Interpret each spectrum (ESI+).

{"Spectrum": "F1", "Z": "1+", "SelectedIonMz": 251.1859, "mz_array": [251.187,233.177,135.102,131.071,117.091,117.055,113.060,99.081,85.065,81.070], "intensity_array": [30,7,25,33,38,100,12,47,9,35], "annotation": ["precursor","","C6H15O3+","C6H11O3+","C6H13O2+","C5H9O3+","C6H9O2+","C6H11O+","C5H9O+","C6H9+"]}
Assignment: C12H27O5+; most likely C12H26O5 as [M+H]+. No structure assigned. Likely class: Organooxygen compounds. Elutes at 255 s.

{"Spectrum": "F2", "Z": "1+", "SelectedIonMz": 325.2226, "mz_array": [325.221,191.128,173.118,133.086,117.091,115.076,113.060,99.081,97.065,75.044], "intensity_array": [20,36,38,100,18,86,34,27,26,82], "annotation": ["precursor","C9H19O4+","C9H17O3+","","C6H13O2+","C6H11O2+","C6H9O2+","C6H11O+","C6H9O+","C3H7O2+"]}
Assignment: C15H33O7+; most likely C15H32O7 as [M+H]+. No structure assigned. Elutes at 259 s.
Possible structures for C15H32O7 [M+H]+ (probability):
CC(O)COCC(COCC(C)OCC(C)O)OCC(C)O: 0.12
CC(O)COC(C)COCC(O)COC(C)COC(C)CO: 0.05
something else: 0.83

{"Spectrum": "F3", "Z": "1+", "SelectedIonMz": 453.3441, "mz_array": [453.344,435.334,322.250,228.160,227.176,226.192,209.165,114.092,113.107,96.081], "intensity_array": [100,69,36,9,5,11,38,32,6,11], "annotation": ["precursor","C24H43N4O3+","C18H32N3O2+","C12H22NO3+","C12H23N2O2+","C12H24N3O+","C12H21N2O+","C6H12NO+","C6H13N2+","C6H10N+"]}
Assignment: Composition C24H45N4O4+; not identified further. Likely class: Lactams. Elutes at 266 s.

{"Spectrum": "F4", "Z": "1+", "SelectedIonMz": 298.1866, "mz_array": [281.161,161.081,147.102,117.055,103.076], "intensity_array": [5,7,19,100,44], "annotation": ["C12H25O7+","C7H13O4+","C7H15O3+","C5H9O3+","C5H11O2+"]}
Assignment: C12H28NO7+; most likely C12H24O7 as [M+NH4]+. No structure assigned. Elutes at 259 s.
Possible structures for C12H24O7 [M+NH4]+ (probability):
COCCOCCOCCOCCOCC(=O)OC: 0.43
COCCOCCOCCOCCOC(=O)COC: 0.25
something else: 0.32

{"Spectrum": "F5", "Z": "1+", "SelectedIonMz": 356.2284, "mz_array": [311.207,133.086,129.055,117.055,115.076,103.076,103.039,101.060,99.044,89.060], "intensity_array": [4,7,11,49,4,5,4,7,100,9], "annotation": ["C14H31O7+","","C6H9O3+","C5H9O3+","C6H11O2+","C5H11O2+","C4H7O3+","C5H9O2+","C5H7O2+","C4H9O2+"]}
Assignment: C15H34NO8+; most likely C15H30O8 as [M+NH4]+. No structure assigned. Elutes at 252 s.

{"Spectrum": "F6", "Z": "1+", "SelectedIonMz": 298.2231, "mz_array": [281.159,161.081,147.102,117.055,103.075], "intensity_array": [4,6,16,100,44], "annotation": ["","C7H13O4+","C7H15O3+","C5H9O3+","C5H11O2+"]}
Assignment: C13H32NO6+; most likely C13H28O6 as [M+NH4]+. No structure assigned. Likely class: Organooxygen compounds. Elutes at 252 s.

{"Spectrum": "F7", "Z": "1+", "SelectedIonMz": 251.1858, "mz_array": [251.186,233.130,175.133,135.102,117.091,115.076,99.081], "intensity_array": [18,4,15,3,100,4,8], "annotation": ["precursor","","C9H19O3+","","C6H13O2+","C6H11O2+","C6H11O+"]}
Assignment: C12H27O5+; most likely C12H26O5 as [M+H]+. No structure assigned. Likely class: Organooxygen compounds. Elutes at 271 s.
Possible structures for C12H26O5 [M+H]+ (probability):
CC(O)COCC(C)OC(C)COCC(C)O: 0.29
Tetrapropylene glycol, CC(O)COC(C)COC(C)COC(C)CO: 0.18
CC(O)COC(C)COCC(C)OCC(C)O: 0.17
1-[2-[2-(2-hydroxypropoxy)propoxy]propoxy]propan-2-ol, CC(O)COCC(C)OCC(C)OCC(C)O: 0.09
3-[3-[3-(3-hydroxypropoxy)propoxy]propoxy]propan-1-ol, OCCCOCCCOCCCOCCCO: 0.09
something else: 0.18

{"Spectrum": "F8", "Z": "1+", "SelectedIonMz": 298.2230, "mz_array": [281.196,266.103,238.108,206.081,147.102,133.086,117.055,115.076,103.076,89.060], "intensity_array": [20,9,9,6,100,7,33,7,80,15], "annotation": ["C13H29O6+","","","","C7H15O3+","","C5H9O3+","C6H11O2+","C5H11O2+","C4H9O2+"]}
Assignment: C13H32NO6+; most likely C13H28O6 as [M+NH4]+. No structure assigned. Likely class: Organooxygen compounds. Elutes at 272 s.

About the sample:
Source given for the study: environmental samples
Acquired on: Q Exactive
Material: coastal water dissolved organic matter (PPL extract)
Project: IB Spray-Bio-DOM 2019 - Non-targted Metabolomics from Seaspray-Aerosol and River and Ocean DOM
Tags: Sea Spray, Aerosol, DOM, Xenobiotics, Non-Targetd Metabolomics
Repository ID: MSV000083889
